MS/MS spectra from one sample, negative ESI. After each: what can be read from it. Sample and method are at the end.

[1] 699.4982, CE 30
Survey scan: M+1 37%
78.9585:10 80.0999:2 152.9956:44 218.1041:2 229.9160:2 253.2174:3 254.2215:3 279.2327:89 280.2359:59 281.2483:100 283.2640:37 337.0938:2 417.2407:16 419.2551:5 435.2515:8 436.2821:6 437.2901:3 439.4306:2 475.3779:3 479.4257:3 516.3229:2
Level 3: PA 36:2 | C39H73O8P | [M-H]-. Retention time: 11.3 min.
Peaks: 78.9585 = O3P-; 152.9956 = C3H6O5P-; 279.2327 = C18H31O2-; 281.2483 = C18H33O2-; 283.2640 = C18H35O2-; 417.2407 = C21H38O6P-; 419.2551 = C21H40O6P-; 435.2515 = C21H40O7P-

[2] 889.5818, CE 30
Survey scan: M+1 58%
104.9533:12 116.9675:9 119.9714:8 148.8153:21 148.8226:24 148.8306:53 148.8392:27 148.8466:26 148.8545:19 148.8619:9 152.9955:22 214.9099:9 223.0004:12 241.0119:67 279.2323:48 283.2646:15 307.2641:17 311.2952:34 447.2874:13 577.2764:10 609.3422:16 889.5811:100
[M-H]- of PI 38:2, C47H87O13P (rule-based lipid annotation). Retention time: 11.3 min.
Peaks: 152.9955 = C3H6O5P-; 223.0004 = C6H8O7P-; 241.0119 = C6H10O8P-; 279.2323 = C18H31O2-; 283.2646 = C18H35O2-; 307.2641 = C20H35O2-; 311.2952 = C20H39O2-; 447.2874 = C23H44O6P-; 577.2764 = C27H46O11P-; 609.3422 = C29H54O11P-; 889.5811 = C47H86O13P- (precursor)

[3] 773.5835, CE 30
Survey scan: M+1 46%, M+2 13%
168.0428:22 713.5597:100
C42H82N2O8P-; most likely C41H81N2O6P as [M+HCOO]-. No structure assigned. Retention time: 11.5 min.
Peaks: 168.0428 = C4H11NO4P-; 713.5597 = C40H78N2O6P- loss of C2H4O2

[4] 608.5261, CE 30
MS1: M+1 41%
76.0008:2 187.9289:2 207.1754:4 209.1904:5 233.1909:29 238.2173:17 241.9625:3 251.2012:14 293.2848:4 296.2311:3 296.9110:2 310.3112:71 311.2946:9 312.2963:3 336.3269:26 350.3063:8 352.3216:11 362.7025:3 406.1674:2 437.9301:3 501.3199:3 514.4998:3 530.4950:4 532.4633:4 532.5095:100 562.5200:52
Composition C37H70NO5-; not identified further. Retention time: 11.8 min.
Peaks: 207.1754 = C14H23O-; 209.1904 = C14H25O-; 233.1909 = C16H25O-; 238.2173 = C15H28NO-; 251.2012 = C16H27O2-; 310.3112 = C20H40NO-; 311.2946 = C20H39O2-; 336.3269 = C22H42NO-; 350.3063 = C22H40NO2-; 352.3216 = C22H42NO2-; 532.5095 = C35H66NO2- loss of C2H4O3; 562.5200 = C36H68NO3- loss of CH2O2

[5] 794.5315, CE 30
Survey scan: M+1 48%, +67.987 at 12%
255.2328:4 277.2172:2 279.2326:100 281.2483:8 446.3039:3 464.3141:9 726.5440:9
[M-H+HCOONa]- of PE O-36:3, C41H78NO7P. Another ion of the same compound would help confirm this. Retention time: 11.9 min.
Peaks: 255.2328 = C16H31O2-; 279.2326 = C18H31O2-; 281.2483 = C18H33O2-; 464.3141 = C23H47NO6P-

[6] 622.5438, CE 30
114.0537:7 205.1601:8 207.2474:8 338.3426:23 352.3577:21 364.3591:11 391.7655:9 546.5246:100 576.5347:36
C38H72NO5-; most likely C37H71NO3 as [M+HCOO]-. No structure assigned. Retention time: 12.2 min.
Peaks: 205.1601 = C14H21O-; 338.3426 = C22H44NO-; 352.3577 = C23H46NO-; 364.3591 = C24H46NO-; 546.5246 = C36H68NO2- loss of C2H4O3; 576.5347 = C37H70NO3- loss of CH2O2

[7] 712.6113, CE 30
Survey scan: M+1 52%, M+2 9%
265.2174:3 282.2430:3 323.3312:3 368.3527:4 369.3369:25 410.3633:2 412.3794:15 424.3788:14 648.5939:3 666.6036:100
Composition C42H82NO7-; not identified further. Retention time: 12.6 min.
Peaks: 369.3369 = C23H45O3-; 412.3794 = C25H50NO3-; 424.3788 = C26H50NO3-; 666.6036 = C41H80NO5- loss of CH2O2

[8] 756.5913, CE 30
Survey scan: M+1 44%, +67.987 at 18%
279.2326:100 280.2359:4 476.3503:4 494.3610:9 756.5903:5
C43H83NO7P-; most likely C43H84NO7P as [M-H]-. No structure assigned. Class: Glycerophospholipids. Retention time: 12.7 min.
Peaks: 279.2326 = C18H31O2-; 494.3610 = C25H53NO6P-; 756.5903 = C43H83NO7P- (precursor)

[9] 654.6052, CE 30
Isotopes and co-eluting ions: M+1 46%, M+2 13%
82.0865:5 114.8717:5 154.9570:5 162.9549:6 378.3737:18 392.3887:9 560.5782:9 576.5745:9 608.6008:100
Composition C40H80NO5-; not identified further. Retention time: 13.1 min.
Peaks: 378.3737 = C25H48NO-; 392.3887 = C26H50NO-; 560.5782 = C38H74NO- loss of C2H6O4; 576.5745 = C38H74NO2- loss of C2H6O3; 608.6008 = C39H78NO3- loss of CH2O2

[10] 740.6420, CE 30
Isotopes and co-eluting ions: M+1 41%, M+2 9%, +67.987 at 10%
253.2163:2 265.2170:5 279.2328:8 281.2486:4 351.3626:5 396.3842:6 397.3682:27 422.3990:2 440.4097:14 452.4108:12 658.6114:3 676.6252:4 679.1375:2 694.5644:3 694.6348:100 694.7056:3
Composition C44H86NO7-; not identified further. Retention time: 13.1 min.
Peaks: 265.2170 = C17H29O2-; 279.2328 = C18H31O2-; 281.2486 = C18H33O2-; 351.3626 = C24H47O-; 396.3842 = C25H50NO2-; 397.3682 = C25H49O3-; 440.4097 = C27H54NO3-; 452.4108 = C28H54NO3-; 694.6348 = C43H84NO5- loss of CH2O2

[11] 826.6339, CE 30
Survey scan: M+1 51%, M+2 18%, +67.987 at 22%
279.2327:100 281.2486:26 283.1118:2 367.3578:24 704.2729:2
[M-H]- of PE 18:2_24:0, C47H90NO8P (rule-based lipid annotation). Retention time: 13.3 min.
Peaks: 279.2327 = C18H31O2-; 281.2486 = C18H33O2-; 367.3578 = C24H47O2-

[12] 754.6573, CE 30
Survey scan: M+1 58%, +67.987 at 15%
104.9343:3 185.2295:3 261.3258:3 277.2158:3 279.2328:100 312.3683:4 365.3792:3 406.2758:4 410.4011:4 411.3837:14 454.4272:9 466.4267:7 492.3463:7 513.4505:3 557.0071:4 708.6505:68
Composition C45H88NO7-; not identified further. Retention time: 13.4 min.
Peaks: 279.2328 = C18H31O2-; 411.3837 = C26H51O3-; 454.4272 = C28H56NO3-; 466.4267 = C29H56NO3-; 708.6505 = C44H86NO5- loss of CH2O2

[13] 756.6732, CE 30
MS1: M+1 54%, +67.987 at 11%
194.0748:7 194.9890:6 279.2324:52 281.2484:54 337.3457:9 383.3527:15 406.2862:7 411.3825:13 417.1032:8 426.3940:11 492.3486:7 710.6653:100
Composition C45H90NO7-; not identified further. Retention time: 13.6 min.
Peaks: 279.2324 = C18H31O2-; 281.2484 = C18H33O2-; 337.3457 = C23H45O-; 383.3527 = C24H47O3-; 411.3825 = C26H51O3-; 426.3940 = C26H52NO3-; 710.6653 = C44H88NO5- loss of CH2O2

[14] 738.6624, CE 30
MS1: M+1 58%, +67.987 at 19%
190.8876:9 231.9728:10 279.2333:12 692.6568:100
Composition C45H88NO6-; not identified further. Retention time: 13.8 min.
Peaks: 279.2333 = C18H31O2-; 692.6568 = C44H86NO4- loss of CH2O2

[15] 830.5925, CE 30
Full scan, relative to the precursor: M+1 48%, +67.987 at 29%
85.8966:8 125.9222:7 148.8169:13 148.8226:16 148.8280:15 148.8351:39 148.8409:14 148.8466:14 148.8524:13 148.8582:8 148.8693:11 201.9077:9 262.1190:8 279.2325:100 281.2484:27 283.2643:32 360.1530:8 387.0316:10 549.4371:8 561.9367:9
C45H85NO10P-; most likely C44H84NO8P as [M+HCOO]-. No structure assigned. Class: Glycerophospholipids. Retention time: 14.2 min.
Peaks: 279.2325 = C18H31O2-; 281.2484 = C18H33O2-; 283.2643 = C18H35O2-

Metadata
Source: Helicoverpa armigera
Instrument: Thermo Fusion Tribrid Orbitrap
Method: negative mode
Material: whole larvae
Time: early response (0.5-6 h)
Medium: artificial diet
Treatment: artificial diet (control)
Sample metadata: chromatography: Reversed phase; ACQUITY UPLC HSS T3 (100 x 2.1mm,1.8um)
Data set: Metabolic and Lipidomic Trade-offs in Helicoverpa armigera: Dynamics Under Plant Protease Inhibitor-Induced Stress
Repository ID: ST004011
